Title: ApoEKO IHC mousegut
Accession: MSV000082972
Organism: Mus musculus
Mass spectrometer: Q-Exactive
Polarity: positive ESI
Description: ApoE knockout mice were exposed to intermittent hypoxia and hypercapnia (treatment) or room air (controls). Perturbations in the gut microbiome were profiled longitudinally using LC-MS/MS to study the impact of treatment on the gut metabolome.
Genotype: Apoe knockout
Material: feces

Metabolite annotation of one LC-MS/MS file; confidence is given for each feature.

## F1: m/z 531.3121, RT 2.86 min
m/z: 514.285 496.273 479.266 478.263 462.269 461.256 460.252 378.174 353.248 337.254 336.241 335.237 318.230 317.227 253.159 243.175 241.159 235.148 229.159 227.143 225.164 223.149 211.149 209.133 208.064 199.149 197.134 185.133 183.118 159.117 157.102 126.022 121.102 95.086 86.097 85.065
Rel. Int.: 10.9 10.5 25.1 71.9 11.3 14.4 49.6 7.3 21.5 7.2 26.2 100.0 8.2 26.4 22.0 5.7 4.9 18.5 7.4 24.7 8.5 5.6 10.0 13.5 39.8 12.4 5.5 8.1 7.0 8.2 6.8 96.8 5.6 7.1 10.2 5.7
assignment: [C26H44NO7S+ loss of NH3] [C26H42NO6S+ loss of H2O + NH3] - [C26H40NO5S+ loss of 2 H2O + NH3] - - [C26H38NO4S+ loss of H9NO3] - - - - - - - - [C17H23O+] [C17H21O+] - [C16H21O+] [C16H19O+] [C17H21+] - [C16H19+] - [C7H14NO4S+] [C15H19+] [C15H17+] [C14H17+] [C14H15+] [C12H15+] [C12H13+] [C2H8NO3S+] [C9H13+] [C7H11+] [C5H12N+] [C5H9O+]
Annotation: Ion C26H47N2O7S+, likely [M+NH4]+ of C26H43NO7S; structure open. Class: Steroids and steroid derivatives.
Ranked candidates for C26H43NO7S [M+NH4]+: 7-oxo-taurodeoxycholate, CC(CCC(=O)NCCS(=O)(=O)O)C1CCC2C3C(=O)CC4CC(O)CCC4(C)C3CC(O)C12C 44% | not listed 56%

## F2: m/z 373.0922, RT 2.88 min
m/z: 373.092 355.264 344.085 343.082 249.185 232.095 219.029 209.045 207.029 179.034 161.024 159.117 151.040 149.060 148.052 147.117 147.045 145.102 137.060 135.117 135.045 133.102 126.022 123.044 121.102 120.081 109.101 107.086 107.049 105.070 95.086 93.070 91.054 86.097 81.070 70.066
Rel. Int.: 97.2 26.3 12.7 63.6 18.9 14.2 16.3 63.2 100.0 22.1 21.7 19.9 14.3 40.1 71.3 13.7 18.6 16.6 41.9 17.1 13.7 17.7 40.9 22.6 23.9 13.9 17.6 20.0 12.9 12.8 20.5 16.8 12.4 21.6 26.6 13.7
assignment: [C19H17O8+ precursor] - - [C18H15O7+ loss of CH2O] - - [C11H7O5+ loss of C8H10O3] [C10H9O5+ loss of C9H8O3] [C10H7O5+ loss of C9H10O3] [C9H7O4+ loss of C10H10O4] [C9H5O3+] - [C8H7O3+] [C9H9O2+] [C9H8O2+•] - [C9H7O2+] [C11H13+] [C8H9O2+] - [C8H7O2+] - - [C7H7O2+] - - - [C8H11+] [C7H7O+] [C8H9+] [C7H11+] [C7H9+] [C7H7+] - [C6H9+] -
Annotation: Best formula C19H16O8 as [M+H]+; not identified further.

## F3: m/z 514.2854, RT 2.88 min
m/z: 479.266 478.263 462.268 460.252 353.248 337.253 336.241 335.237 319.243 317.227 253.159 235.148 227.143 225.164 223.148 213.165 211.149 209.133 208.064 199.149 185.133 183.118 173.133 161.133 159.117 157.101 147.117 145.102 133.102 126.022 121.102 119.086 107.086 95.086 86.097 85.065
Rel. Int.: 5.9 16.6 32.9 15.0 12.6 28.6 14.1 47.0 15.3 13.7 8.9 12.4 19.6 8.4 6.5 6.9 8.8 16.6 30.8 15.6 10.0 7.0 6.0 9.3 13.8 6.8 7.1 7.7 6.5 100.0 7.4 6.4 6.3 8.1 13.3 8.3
assignment: - [C26H40NO5S+ loss of 2 H2O] - [C26H38NO4S+ loss of 3 H2O] [C24H33O2+ loss of C2H11NO5S] [C24H33O+ loss of C2H11NO6S] - [C24H31O+ loss of C2H13NO6S] [C24H31+ loss of C2H13NO7S] [C24H29+ loss of C2H15NO7S] [C18H21O+] [C18H19+] [C16H19O+] [C17H21+] [C17H19+] [C16H21+] [C16H19+] [C16H17+] [C7H14NO4S+] [C15H19+] [C14H17+] [C14H15+] [C13H17+] [C12H17+] [C12H15+] [C12H13+] [C11H15+] [C11H13+] [C10H13+] [C2H8NO3S+] [C9H13+] [C9H11+] [C8H11+] [C7H11+] [C5H12N+] [C5H9O+]
Annotation: Ion C26H44NO7S+, likely [M+H]+ of C26H43NO7S; structure open. Class: Steroids and steroid derivatives.
Ranked candidates for C26H43NO7S [M+H]+: 7-oxo-taurodeoxycholate, CC(CCC(=O)NCCS(=O)(=O)O)C1CCC2C3C(=O)CC4CC(O)CCC4(C)C3CC(O)C12C 11% | CC(CCC(=O)NCCS(=O)(=O)O)C1CCC2C3C(=O)C(O)C4CC(O)CCC4(C)C3CCC12C (in silico) 6% | not listed 83%

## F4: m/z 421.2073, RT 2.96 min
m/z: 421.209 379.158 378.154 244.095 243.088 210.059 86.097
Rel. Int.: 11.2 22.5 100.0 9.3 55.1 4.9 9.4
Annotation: No confident match or formula.

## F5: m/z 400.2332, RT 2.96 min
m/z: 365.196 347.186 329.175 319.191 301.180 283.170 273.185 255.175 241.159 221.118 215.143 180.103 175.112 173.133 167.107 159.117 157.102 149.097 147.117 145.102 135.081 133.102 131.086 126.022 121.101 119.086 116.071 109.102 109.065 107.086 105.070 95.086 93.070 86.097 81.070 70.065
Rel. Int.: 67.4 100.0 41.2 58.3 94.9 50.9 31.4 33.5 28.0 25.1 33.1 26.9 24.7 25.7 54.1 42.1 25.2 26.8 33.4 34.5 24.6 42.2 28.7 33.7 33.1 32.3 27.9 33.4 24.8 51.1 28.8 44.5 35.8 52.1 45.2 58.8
assignment: [C20H29O6+ loss of H2O + NH3] [C20H27O5+ loss of 2 H2O + NH3] [C20H25O4+ loss of H9NO3] [C19H27O4+ loss of CH7NO3] [C19H25O3+ loss of CH9NO4] [C19H23O2+ loss of CH11NO5] [C18H25O2+ loss of C2H9NO5] [C18H23O+ loss of C2H11NO6] [C17H21O+ loss of C3H13NO6] [C13H17O3+ loss of C7H17NO4] [C15H19O+ loss of C5H15NO6] [C10H14NO2+] [C12H15O+] [C13H17+] [C10H15O2+] [C12H15+] [C12H13+] [C10H13O+] [C11H15+] [C11H13+] [C9H11O+] [C10H13+] [C10H11+] - [C9H13+] [C9H11+] - [C8H13+] [C7H9O+] [C8H11+] [C8H9+] [C7H11+] [C7H9+] - [C6H9+] -
Annotation: Composition C20H34NO7+; not identified further.
